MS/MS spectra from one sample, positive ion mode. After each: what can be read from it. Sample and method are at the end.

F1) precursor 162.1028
strong (>30%): 162.1026 [C9H12N3+ (precursor)] 122.0716 [C6H8N3+ loss of C3H4]
medium (5-30%): 121.0639 [C6H7N3+•] 120.0560 [C6H6N3+ loss of C3H6] 54.0348 [C3H4N+ loss of C6H8N2] 136.0872 [C7H10N3+ loss of C2H2] 62.9825 81.0455 [C4H5N2+ loss of C5H7N] 135.0917 [C8H11N2+ loss of HCN] 140.0827 121.0765 [C7H9N2+ loss of C2H3N]
weak (<5%): 133.9212 105.0345 71.9271 57.0107
Annotation?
Ion formula C9H12N3+; adduct and structure open. Retention time: 0.3 min.

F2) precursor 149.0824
strong (>30%): 67.0299 [C3H3N2+ loss of C4H6N2] 149.0817 [C7H9N4+ (precursor)]
medium (5-30%): 107.0610 [C6H7N2+ loss of CH2N2] 109.0766 [C6H9N2+ loss of CN2] 108.0689 [C6H8N2+•] 122.0717 [C6H8N3+ loss of HCN] 108.0565 [C5H6N3+ loss of C2H3N] 110.0846 66.0346 [C4H4N+ loss of C3H5N3] 133.0766 68.0502 [C4H6N+ loss of C3H3N3]
weak (<5%): 81.0453 [C4H5N2+ loss of C3H4N2] 140.0824 80.0502 62.9827 68.0332 105.0037 83.0610 121.0766 124.9682 95.0607 126.0669
What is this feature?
Ion formula C7H9N4+; adduct and structure open. Retention time: 0.6 min.

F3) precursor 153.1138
strong (>30%): 153.1136 [C7H13N4+ (precursor)] 112.0876 [C5H10N3+ loss of C2H3N] 136.0869 [C7H10N3+ loss of NH3] 111.0920 [C6H11N2+ loss of CH2N2] 126.0668
medium (5-30%): 110.0718 [C5H8N3+ loss of C2H5N] 70.0659 [C4H8N+ loss of C3H5N3] 111.0798 109.0769 [C6H9N2+ loss of CH4N2] 95.0613 [C5H7N2+ loss of C2H6N2] 85.0768 [C4H9N2+ loss of C3H4N2] 111.0560 83.0612 [C4H7N2+ loss of C3H6N2] 68.0505 [C4H6N+ loss of C3H7N3] 97.0769 [C5H9N2+ loss of C2H4N2] 113.9640 88.0050 112.0510 89.0027 135.0928 111.0674 [C4H7N4+ loss of C3H6] 94.0659 [C6H8N+ loss of CH5N3]
What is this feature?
Ion formula C7H13N4+; adduct and structure open. Retention time: 3.3 min.

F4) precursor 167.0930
strong (>30%): 125.0826 [C5H9N4+ loss of C2H2O] 150.0665 [C7H8N3O+ loss of NH3]
medium (5-30%): 125.9726 102.9569 124.0874 [C6H10N3+ loss of HNCO] 84.9464 116.9725 150.1025 167.0919 [C7H11N4O+ (precursor)] 126.0664 [C5H8N3O+ loss of C2H3N] 111.0211 109.0765 [C6H9N2+ loss of CH2N2O] 84.0452 [C4H6NO+ loss of C3H5N3]
weak (<5%): 59.0613 123.0918 83.0610 126.0862 57.9356 111.0920 110.0847 148.0874 107.0613
Identity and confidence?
Ion formula C7H11N4O+; adduct and structure open. Retention time: 3.7 min.
Ranked candidates for C7H10N4O [M+H]+: CC(=O)Nc1nc(C)nc(C)n1 (in silico) 9%; N-(4-amino-2-methylpyrimidin-5-yl)acetamide, CC(=O)Nc1cnc(C)nc1N 5%; N-(2-amino-6-methylpyrimidin-4-yl)acetamide, CC(=O)Nc1cc(C)nc(N)n1 5%; something else 81%

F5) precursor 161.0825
strong (>30%): 120.0561 [C6H6N3+ loss of C2H3N] 161.0825 [C8H9N4+ (precursor)] 121.0640 [C6H7N3+•]
medium (5-30%): 93.0454 [C5H5N2+ loss of C3H4N2] 134.0716 [C7H8N3+ loss of HCN] 79.0301 [C4H3N2+ loss of C4H6N2] 138.0667 68.0506 [C4H6N+ loss of C4H3N3] 119.0611 [C7H7N2+ loss of CH2N2] 80.0379 81.0456 [C4H5N2+ loss of C4H4N2]
weak (<5%): 95.0613 [C5H7N2+ loss of C3H2N2] 133.0645 107.0612 [C6H7N2+ loss of C2H2N2] 96.0453 159.0668 63.9143 54.0351
Best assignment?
Ion formula C8H9N4+; adduct and structure open. Retention time: 4.0 min.

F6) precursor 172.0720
strong (>30%): 130.0614 [C4H8N3O2+ loss of C2H2O] 87.0197 [C2H3N2O2+ loss of C4H7NO]
medium (5-30%): 149.9404 130.0251 [C3H4N3O3+ loss of C3H6] 90.9042 131.9302 72.0452 [C3H6NO+ loss of C3H4N2O2] 89.0715 [C3H9N2O+ loss of C3HNO2]
weak (<5%): 131.9752 95.0159 172.0740 [C6H10N3O3+ (precursor)] 100.9253 95.1272 70.9656
Which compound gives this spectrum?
Ion C6H10N3O3+, likely [M+H]+ of C6H9N3O3; structure open. Retention time: 2.7 min.

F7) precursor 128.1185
strong (>30%): 111.0921 [C6H11N2+ loss of NH3]
medium (5-30%): 70.0659 [C4H8N+ loss of C2H6N2] 128.1185 [C6H14N3+ (precursor)] 87.9776 87.0195 59.0612 [C2H7N2+ loss of C4H7N] 112.0957
weak (<5%): 87.0924 69.0343 84.0815 97.0775 69.9931 85.0764 60.0453
Which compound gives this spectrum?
Ion formula C6H14N3+; adduct and structure open. Retention time: 0.6 min.
Ranked candidates for C6H13N3 [M+H]+: (2-methyl-1,4,5,6-tetrahydropyrimidin-6-yl)methanamine, CC1=NCCC(CN)N1 6%; 3-(3-aminopropylamino)propanenitrile, N#CCCNCCCN 6%; something else 88%

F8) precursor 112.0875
strong (>30%): 112.0875 [C5H10N3+ (precursor)]
medium (5-30%): 70.0659 [C4H8N+ loss of CH2N2] 71.0611 [C3H7N2+ loss of C2H3N] 95.0610 [C5H7N2+ loss of NH3] 85.0767 [C4H9N2+ loss of HCN] 68.0503 [C4H6N+ loss of CH4N2]
weak (<5%): 96.0815 94.0657 89.0026 83.0611 [C4H7N2+ loss of CH3N] 88.0049 54.0347 [C3H4N+ loss of C2H6N2] 110.0720 96.0688 58.0660 [C3H8N+ loss of C2H2N2] 84.0816 56.0502 [C3H6N+ loss of C2H4N2] 59.0612 [C2H7N2+ loss of C3H3N] 69.0455 [C3H5N2+ loss of C2H5N] 97.0101 72.0816 84.0563
What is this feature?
Ion formula C5H10N3+; adduct and structure open. Retention time: 3.4 min.

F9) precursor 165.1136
strong (>30%): 124.0872 [C6H10N3+ loss of C2H3N] 165.1137 [C8H13N4+ (precursor)] 148.0870 [C8H10N3+ loss of NH3] 83.0610 [C4H7N2+ loss of C4H6N2]
medium (5-30%): 107.0608 [C6H7N2+ loss of C2H6N2] 125.0712 125.0824 [C5H9N4+ loss of C3H4] 115.9645
weak (<5%): 66.0346 147.0919 123.0920 149.0927 149.0822 113.9640 116.9722 59.0612 84.0642 133.9750
What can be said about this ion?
Ion formula C8H13N4+; adduct and structure open. Retention time: 0.7 min.

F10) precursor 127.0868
strong (>30%): 127.0869 [C6H11N2O+ (precursor)] 59.0612 [C2H7N2+ loss of C4H4O] 69.0343 [C4H5O+ loss of C2H6N2]
medium (5-30%): 85.0767 [C4H9N2+ loss of C2H2O] 85.0403 [C3H5N2O+ loss of C3H6] 84.0814 [C5H10N+ loss of HNCO] 86.0971 68.0502 [C4H6N+ loss of C2H5NO] 58.0660 [C3H8N+ loss of C3H3NO] 109.0766 [C6H9N2+ loss of H2O] 69.0706 [C5H9+ loss of CH2N2O] 60.0452 [C2H6NO+ loss of C4H5N] 86.0606 [C4H8NO+ loss of C2H3N] 99.0923 [C5H11N2+ loss of CO]
weak (<5%): 85.0656 [C5H9O+ loss of CH2N2] 86.0356 87.0196 116.9722 85.0843 82.0658 57.9357 83.0611
Which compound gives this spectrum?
Ion C6H11N2O+, likely [M+H]+ of C6H10N2O; structure open. Retention time: 0.7 min.
Ranked candidates for C6H10N2O [M+H]+: 2,4-dimethyl-4,5-dihydro-1H-pyrimidin-6-one, CC1=NC(C)CC(=O)N1 27%; 2-methyl-1,4,5,6-tetrahydro-1,3-diazepin-7-one, CC1=NCCCC(=O)N1 6%; something else 67%

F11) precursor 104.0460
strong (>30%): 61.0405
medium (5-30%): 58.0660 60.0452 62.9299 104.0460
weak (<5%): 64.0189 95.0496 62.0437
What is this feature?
Ion formula C2H6N3O2+; adduct and structure open. Retention time: 2.5 min.

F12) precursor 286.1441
strong (>30%): 201.0550 [C12H9O3+ loss of C5H11N] 286.1450 [C17H20NO3+ (precursor)]
medium (5-30%): 135.0443 [C8H7O2+ loss of C9H13NO] 143.0503 [C10H7O+ loss of C7H13NO2] 51.0790
Annotation?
Ion formula C17H20NO3+; adduct and structure open. Class: Benzodioxoles. Retention time: 0.3 min.

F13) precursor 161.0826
strong (>30%): 120.0561 [C6H6N3+ loss of C2H3N] 161.0827 [C8H9N4+ (precursor)] 121.0646 [C6H7N3+•]
medium (5-30%): 93.0455 [C5H5N2+ loss of C3H4N2] 134.0717 [C7H8N3+ loss of HCN] 79.0297 [C4H3N2+ loss of C4H6N2] 138.0666 139.0275 80.0375 122.0848
Which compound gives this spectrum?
Ion formula C8H9N4+; adduct and structure open. Retention time: 3.2 min.

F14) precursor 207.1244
strong (>30%): 165.1139 [C8H13N4+ loss of C2H2O] 115.9645 207.1245 [C10H15N4O+ (precursor)] 148.0870 [C8H10N3+ loss of C2H5NO] 166.0973
medium (5-30%): 133.9747 124.0873 [C6H10N3+ loss of C4H5NO] 83.0611 [C4H7N2+ loss of C6H8N2O] 184.0013 190.0978 [C10H12N3O+ loss of NH3] 84.0450 [C4H6NO+ loss of C6H9N3] 137.0827 [C6H9N4+ loss of C4H6O] 165.9919 116.9721
weak (<5%): 154.9746 57.8998
Annotation?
Ion formula C10H15N4O+; adduct and structure open. Retention time: 0.6 min.

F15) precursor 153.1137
strong (>30%): 153.1137 [C7H13N4+ (precursor)] 112.0875 [C5H10N3+ loss of C2H3N] 136.0871 [C7H10N3+ loss of NH3] 95.0612 [C5H7N2+ loss of C2H6N2]
medium (5-30%): 111.0921 [C6H11N2+ loss of CH2N2] 126.0666 110.0718 [C5H8N3+ loss of C2H5N] 85.0767 [C4H9N2+ loss of C3H4N2] 70.0659 [C4H8N+ loss of C3H5N3] 109.0764 [C6H9N2+ loss of CH4N2] 68.0502 [C4H6N+ loss of C3H7N3] 111.0802 71.0613 [C3H7N2+ loss of C4H6N2] 59.0612 [C2H7N2+ loss of C5H6N2] 97.0763 [C5H9N2+ loss of C2H4N2] 94.0657 [C6H8N+ loss of CH5N3] 124.0872 [C6H10N3+ loss of CH3N] 111.0678 [C4H7N4+ loss of C3H6] 135.0908 71.0010
weak (<5%): 117.1440 68.9143
Annotation?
Ion formula C7H13N4+; adduct and structure open. Retention time: 0.5 min.

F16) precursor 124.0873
strong (>30%): 124.0873 [C6H10N3+ (precursor)]
medium (5-30%): 83.0611 [C4H7N2+ loss of C2H3N] 82.0533 107.0610 [C6H7N2+ loss of NH3] 81.0454 [C4H5N2+ loss of C2H5N]
weak (<5%): 97.0766 [C5H9N2+ loss of HCN] 56.0504 [C3H6N+ loss of C3H4N2] 82.0658 [C5H8N+ loss of CH2N2] 80.0502 [C5H6N+ loss of CH4N2] 54.0347 [C3H4N+ loss of C3H6N2] 108.0812 68.0502 [C4H6N+ loss of C2H4N2] 95.0610 [C5H7N2+ loss of CH3N] 84.0814 [C5H10N+ loss of CN2] 96.0689 70.0658 [C4H8N+ loss of C2H2N2] 96.0564 [C4H6N3+ loss of C2H4] 58.0660 [C3H8N+ loss of C3H2N2] 84.0561 96.0815
Which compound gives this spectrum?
Ion formula C6H10N3+; adduct and structure open. Retention time: 4.2 min.

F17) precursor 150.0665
strong (>30%): 150.0666 [C7H8N3O+ (precursor)] 67.0299 [C3H3N2+ loss of C4H5NO] 111.0796 110.0719 109.0769
medium (5-30%): 68.0503 [C4H6N+ loss of C3H2N2O] 122.0717 [C6H8N3+ loss of CO] 110.0840 108.0693 [C6H8N2+•] 124.0871 83.0610 [C4H7N2+ loss of C3HNO] 107.0609 [C6H7N2+ loss of HNCO] 108.0563 [C5H6N3+ loss of C2H2O] 81.0455 [C4H5N2+ loss of C3H3NO] 69.0456 [C3H5N2+ loss of C4H3NO] 95.0613 [C5H7N2+ loss of C2HNO] 134.0715 123.0921 109.0404 [C5H5N2O+ loss of C2H3N] 140.0828 97.0765 56.0503 [C3H6N+ loss of C4H2N2O]
Best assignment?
Ion formula C7H8N3O+; adduct and structure open. Retention time: 4.7 min.

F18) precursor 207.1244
strong (>30%): 165.1137 [C8H13N4+ loss of C2H2O] 148.0872 [C8H10N3+ loss of C2H5NO] 166.0977 [C8H12N3O+ loss of C2H3N] 207.1243 [C10H15N4O+ (precursor)] 124.0873 [C6H10N3+ loss of C4H5NO]
medium (5-30%): 83.0610 [C4H7N2+ loss of C6H8N2O] 115.9644 84.0450 [C4H6NO+ loss of C6H9N3] 166.1175
weak (<5%): 133.9750 165.0770 167.0992 66.0348 125.0711 196.9455
Annotation?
Ion formula C10H15N4O+; adduct and structure open. Retention time: 2.9 min.

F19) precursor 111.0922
strong (>30%): 111.0921 [C6H11N2+ (precursor)]
medium (5-30%): 70.0659 [C4H8N+ loss of C2H3N] 71.0612 [C3H7N2+ loss of C3H4] 69.0454 [C3H5N2+ loss of C3H6] 68.0503 [C4H6N+ loss of C2H5N]
weak (<5%): 95.0609 [C5H7N2+ loss of CH4] 83.0610 [C4H7N2+ loss of C2H4] 94.0658 [C6H8N+ loss of NH3] 96.0686 85.0767 [C4H9N2+ loss of C2H2] 84.0811 [C5H10N+ loss of HCN] 56.0504 [C3H6N+ loss of C3H5N] 59.0613 [C2H7N2+ loss of C4H4] 67.0302 [C3H3N2+ loss of C3H8] 93.0456 109.0764 70.0294 71.0735 87.9960 102.0658 78.0821 54.0345
What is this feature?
Ion formula C6H11N2+; adduct and structure open. Retention time: 5.1 min.

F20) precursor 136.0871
strong (>30%): 136.0871 [C7H10N3+ (precursor)] 109.0766 [C6H9N2+ loss of HCN]
medium (5-30%): 96.0689 95.0610 [C5H7N2+ loss of C2H3N] 68.0503 [C4H6N+ loss of C3H4N2] 134.0716 93.0454 [C5H5N2+ loss of C2H5N] 54.0346 [C3H4N+ loss of C4H6N2]
weak (<5%): 94.0531 [C5H6N2+•] 110.0718 [C5H8N3+ loss of C2H2] 110.0794 119.0607 [C7H7N2+ loss of NH3] 108.0688 81.0455 [C4H5N2+ loss of C3H5N] 94.0655 [C6H8N+ loss of CH2N2] 69.0454 67.0298 126.1587
Which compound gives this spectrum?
Ion formula C7H10N3+; adduct and structure open. Retention time: 0.6 min.

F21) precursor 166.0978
strong (>30%): 166.0978 [C8H12N3O+ (precursor)] 124.0873 [C6H10N3+ loss of C2H2O] 84.0451 [C4H6NO+ loss of C4H6N2]
medium (5-30%): 125.0825 148.0870 [C8H10N3+ loss of H2O] 149.0713 [C8H9N2O+ loss of NH3] 125.0713 [C6H9N2O+ loss of C2H3N] 83.0612 [C4H7N2+ loss of C4H5NO] 126.0665 [C5H8N3O+ loss of C3H4] 111.0212
weak (<5%): 125.0908 107.0606 124.0509 85.0404 122.0720 102.9567 85.0485 123.0920 150.0667 139.0504 96.0814 90.8735
Identity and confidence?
Ion formula C8H12N3O+; adduct and structure open. Retention time: 2.8 min.

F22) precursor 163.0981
strong (>30%): 122.0717 [C6H8N3+ loss of C2H3N] 163.0980 [C8H11N4+ (precursor)] 54.0348 [C3H4N+ loss of C5H7N3] 81.0455 [C4H5N2+ loss of C4H6N2] 136.0871 [C7H10N3+ loss of HCN]
medium (5-30%): 95.0610 [C5H7N2+ loss of C3H4N2] 97.0767 [C5H9N2+ loss of C3H2N2] 121.0765 [C7H9N2+ loss of CH2N2] 140.0822 123.0792
weak (<5%): 120.0562 [C6H6N3+ loss of C2H5N] 123.0673 [C5H7N4+ loss of C3H4] 146.0715 [C8H8N3+ loss of NH3] 109.0765 121.0640 110.0051 110.0718 68.0503 105.0339 82.0530 98.0717 105.0454
What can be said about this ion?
Ion formula C8H11N4+; adduct and structure open. Retention time: 3.7 min.

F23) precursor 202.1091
strong (>30%): 161.0825 [C8H9N4+ loss of C2H3N] 202.1097 [C10H12N5+ (precursor)]
medium (5-30%): 120.0560 [C6H6N3+ loss of C4H6N2] 179.0933 162.0898 93.0455 [C5H5N2+ loss of C5H7N3] 117.9601 136.0428 175.0987 [C9H11N4+ loss of HCN]
weak (<5%): 107.0618 [C6H7N2+ loss of C4H5N3] 79.0298 160.0733 96.0452 121.0638 77.8830
What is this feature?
Ion formula C10H12N5+; adduct and structure open. Retention time: 3.5 min.

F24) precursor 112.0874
strong (>30%): 112.0875 [C5H10N3+ (precursor)] 70.0659 [C4H8N+ loss of CH2N2]
medium (5-30%): 71.0612 [C3H7N2+ loss of C2H3N] 85.0768 [C4H9N2+ loss of HCN] 83.0612 [C4H7N2+ loss of CH3N] 95.0611 [C5H7N2+ loss of NH3] 68.0501 [C4H6N+ loss of CH4N2]
weak (<5%): 96.0813 70.0296 54.0347 [C3H4N+ loss of C2H6N2] 93.0704 58.0661 [C3H8N+ loss of C2H2N2] 69.9815 83.9129 71.0696 59.0617 [C2H7N2+ loss of C3H3N] 62.9058 53.9295
Best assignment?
Ion formula C5H10N3+; adduct and structure open. Retention time: 2.8 min.

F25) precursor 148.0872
strong (>30%): 148.0870 [C8H10N3+ (precursor)] 67.0299 [C3H3N2+ loss of C5H7N] 107.0609 [C6H7N2+ loss of C2H3N] 123.9648
medium (5-30%): 122.0718 [C6H8N3+ loss of C2H2] 108.0690 [C6H8N2+•] 66.0347 [C4H4N+ loss of C4H6N2] 105.0039 108.0568 [C5H6N3+ loss of C3H4] 62.9826 64.9280 121.0765 [C7H9N2+ loss of HCN] 124.9683 140.0823
weak (<5%): 125.0710 87.9777 80.0503 [C5H6N+ loss of C3H4N2] 120.0557 [C6H6N3+ loss of C2H4] 81.0452 [C4H5N2+ loss of C4H5N] 105.0454 [C6H5N2+ loss of C2H5N] 95.0605 [C5H7N2+ loss of C3H3N] 106.0402 [C5H4N3+ loss of C3H6]
Which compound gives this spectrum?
Ion formula C8H10N3+; adduct and structure open. Retention time: 5.2 min.

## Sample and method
MS platform: Q Exactive
Run type: blank
Method: C18 RP UHPLC, Q Exactive, positive mode
Dataset: Lab Serum Samples 11122019
